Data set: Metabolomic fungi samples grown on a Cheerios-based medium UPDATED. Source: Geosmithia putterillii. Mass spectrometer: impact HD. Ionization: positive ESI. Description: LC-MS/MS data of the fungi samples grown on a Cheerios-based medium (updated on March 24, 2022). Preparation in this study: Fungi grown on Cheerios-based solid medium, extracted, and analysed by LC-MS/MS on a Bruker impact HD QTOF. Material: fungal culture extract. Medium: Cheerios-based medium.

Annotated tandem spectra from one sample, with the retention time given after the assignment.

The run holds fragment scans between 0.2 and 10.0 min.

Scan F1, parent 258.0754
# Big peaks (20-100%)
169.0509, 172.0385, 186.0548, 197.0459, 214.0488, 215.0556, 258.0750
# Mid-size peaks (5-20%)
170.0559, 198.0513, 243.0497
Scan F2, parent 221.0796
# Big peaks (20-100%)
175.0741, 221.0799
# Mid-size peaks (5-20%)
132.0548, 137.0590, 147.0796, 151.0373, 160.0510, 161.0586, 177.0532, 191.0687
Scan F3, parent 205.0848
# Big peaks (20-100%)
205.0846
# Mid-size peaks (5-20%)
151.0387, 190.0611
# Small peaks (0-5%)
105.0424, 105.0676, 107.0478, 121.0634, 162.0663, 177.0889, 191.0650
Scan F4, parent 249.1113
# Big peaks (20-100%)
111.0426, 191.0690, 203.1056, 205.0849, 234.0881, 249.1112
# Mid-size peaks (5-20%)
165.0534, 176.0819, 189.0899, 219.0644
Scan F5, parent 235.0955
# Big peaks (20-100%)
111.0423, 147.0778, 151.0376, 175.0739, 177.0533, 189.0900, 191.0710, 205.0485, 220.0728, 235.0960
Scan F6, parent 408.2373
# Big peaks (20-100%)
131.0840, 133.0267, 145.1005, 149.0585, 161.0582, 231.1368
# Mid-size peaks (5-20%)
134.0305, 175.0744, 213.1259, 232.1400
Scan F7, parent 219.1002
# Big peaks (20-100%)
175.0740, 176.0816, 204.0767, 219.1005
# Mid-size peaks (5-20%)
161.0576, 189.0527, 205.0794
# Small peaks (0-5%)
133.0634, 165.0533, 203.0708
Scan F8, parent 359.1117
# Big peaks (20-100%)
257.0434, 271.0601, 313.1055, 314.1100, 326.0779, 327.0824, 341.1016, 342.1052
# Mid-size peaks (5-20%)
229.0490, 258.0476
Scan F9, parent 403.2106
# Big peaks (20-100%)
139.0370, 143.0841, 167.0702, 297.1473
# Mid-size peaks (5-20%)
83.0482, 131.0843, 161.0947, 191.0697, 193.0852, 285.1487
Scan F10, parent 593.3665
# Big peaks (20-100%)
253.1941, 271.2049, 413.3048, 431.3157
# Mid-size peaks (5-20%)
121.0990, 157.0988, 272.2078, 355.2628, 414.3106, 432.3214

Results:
F1 (258.0754): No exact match. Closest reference: 5,6-Dimethoxynaphtol[2,3-b]furan-4,9-dione, COc1ccc2c(c1OC)C(=O)c1ccoc1C2=O ([M+H]+ 259.0601), shifted by -0.9840 (+HN -O). That gives C14H11NO4 ([M+H]+). The scaffold is a hypothesis. RT = 3.63 min.
Peak assignments: 169.0509 C11H7NO+•; 172.0385 C10H6NO2+ (C4H6O2 lost); 186.0548 C11H8NO2+ (C3H4O2 lost); 197.0459 C12H7NO2+•; 214.0488 C12H8NO3+ (C2H4O lost); 215.0556 C12H9NO3+•; 243.0497 C13H9NO4+•; 258.0750 C14H12NO4+ (precursor)
F2 (221.0796): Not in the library, but it fragments like 7-hydroxy-3-(hydroxymethyl)-5-methylisochromen-1-one (Cc1cc(O)cc2c(=O)oc(CO)cc12) offset by +14.0157 = +CH2. So [M+H]+ of C12H12O4. The link is tentative. RT = 2.87 min.
Peak assignments: 137.0590 C8H9O2+ (C4H4O2 lost); 147.0796 C10H11O+ (C2H2O3 lost); 151.0373 C8H7O3+ (C4H6O lost); 160.0510 C10H8O2+•; 161.0586 C10H9O2+ (C2H4O2 lost); 175.0741 C11H11O2+ (CH2O2 lost); 177.0532 C10H9O3+ (C2H4O lost); 191.0687 C11H11O3+ (CH2O lost); 221.0799 C12H13O4+ (precursor)
F3 (205.0848): Ion formula C12H13O3+; adduct and structure open. RT = 3.40 min.
Possible structures for C12H12O3 [M+H]+ (probability): 2-ethyl-7-hydroxy-5-methylchromen-4-one, CCc1cc(=O)c2c(C)cc(O)cc2o1 (14%); 7-hydroxy-2,3,5-trimethylchromen-4-one, Cc1oc2cc(O)cc(C)c2c(=O)c1C (3%); something else (83%)
Peak assignments: 107.0478 C7H7O+ (C5H6O2 lost); 121.0634 C8H9O+ (C4H4O2 lost); 151.0387 C8H7O3+ (C4H6 lost); 162.0663 C10H10O2+•; 177.0889 C11H13O2+ (CO lost); 190.0611 C11H10O3+•; 205.0846 C12H13O3+ (precursor)
F4 (249.1113): C14H17O4+; most likely C14H16O4 as [M+H]+. No structure assigned. RT = 3.56 min.
Peak assignments: 111.0426 C6H7O2+; 165.0534 C9H9O3+ (C5H8O lost); 176.0819 C11H12O2+•; 189.0899 C12H13O2+ (C2H4O2 lost); 191.0690 C11H11O3+ (C3H6O lost); 203.1056 C13H15O2+ (CH2O2 lost); 205.0849 C12H13O3+ (C2H4O lost); 219.0644 C12H11O4+ (C2H6 lost); 234.0881 C13H14O4+•; 249.1112 C14H17O4+ (precursor)
F5 (235.0955): C13H15O4+; most likely C13H14O4 as [M+H]+. No structure assigned. RT = 3.09 min.
Peak assignments: 111.0423 C6H7O2+; 151.0376 C8H7O3+ (C5H8O lost); 175.0739 C11H11O2+ (C2H4O2 lost); 177.0533 C10H9O3+ (C3H6O lost); 189.0900 C12H13O2+ (CH2O2 lost); 205.0485 C11H9O4+ (C2H6 lost); 220.0728 C12H12O4+•; 235.0960 C13H15O4+ (precursor)
F6 (408.2373): C22H34NO6+; most likely C22H33NO6 as [M+H]+. No structure assigned. Class: Naphthofurans. RT = 4.08 min.
Possible structures for C22H33NO6 [M+H]+ (probability): Berkedrimane B, CC(=O)NC(C(=O)OC1CCC(C)(C)C2CC=C3C(=O)OCC3(O)C12C)C(C)C (46%); Minioluteumide D, CC(=O)NC(C(=O)OC1CCC(C)(C)C2CC(O)C3=C(COC3=O)C12C)C(C)C (8%); something else (46%)
Peak assignments: 131.0840 C10H11+; 133.0267 C8H5O2+; 145.1005 C11H13+; 149.0585 C9H9O2+; 161.0582 C10H9O2+; 175.0744 C11H11O2+; 213.1259 C15H17O+; 231.1368 C15H19O2+
F7 (219.1002): C13H15O3+; most likely C13H14O3 as [M+H]+. No structure assigned. Class: Benzopyrans. RT = 4.16 min.
Possible structures for C13H14O3 [M+H]+ (probability): 7-methoxy-2,3,6-trimethylchromone, COc1cc2oc(C)c(C)c(=O)c2cc1C (12%); 7-methoxy-2,3,8-trimethylchromen-4-one, COc1ccc2c(=O)c(C)c(C)oc2c1C (8%); 2-ethyl-7-methoxy-5-methylchromen-4-one, CCc1cc(=O)c2c(C)cc(OC)cc2o1 (6%); 2-ethyl-7-methoxy-8-methylchromen-4-one, CCc1cc(=O)c2ccc(OC)c(C)c2o1 (4%); something else (70%)
Peak assignments: 161.0576 C10H9O2+ (C3H6O lost); 165.0533 C9H9O3+ (C4H6 lost); 175.0740 C11H11O2+ (C2H4O lost); 176.0816 C11H12O2+•; 189.0527 C11H9O3+ (C2H6 lost); 204.0767 C12H12O3+•; 219.1005 C13H15O3+ (precursor)
F8 (359.1117): C19H19O7+; most likely C19H18O7 as [M+H]+. No structure assigned. RT = 4.64 min.
Peak assignments: 229.0490 C13H9O4+; 257.0434 C14H9O5+; 313.1055 C18H17O5+ (CH2O2 lost); 326.0779 C18H14O6+•; 341.1016 C19H17O6+ (H2O lost)
F9 (403.2106): C23H31O6+; most likely C23H30O6 as [M+H]+. No structure assigned. RT = 4.20 min.
Possible structures for C23H30O6 [M+H]+ (probability): Citreoviridin, COc1cc(=O)oc(C=CC=CC=CC(C)=CC2(C)OC(C)C(C)(O)C2O)c1C (16%); Citreoviridin 1b, COc1cc(C=CC=CC=CC(C)=CC2(C)OC(C)C(C)(O)C2O)oc(=O)c1C (10%); something else (74%)
Peak assignments: 83.0482 C5H7O+; 131.0843 C10H11+; 139.0370 C7H7O3+; 143.0841 C11H11+; 161.0947 C11H13O+; 167.0702 C9H11O3+; 191.0697 C11H11O3+; 193.0852 C11H13O3+; 297.1473 C19H21O3+
F10 (593.3665): C33H53O9+; most likely C33H52O9 as [M+H]+. No structure assigned. Class: Steroids and steroid derivatives. RT = 4.16 min.
Peak assignments: 253.1941 C19H25+; 271.2049 C19H27O+; 355.2628 C24H35O2+; 413.3048 C27H41O3+
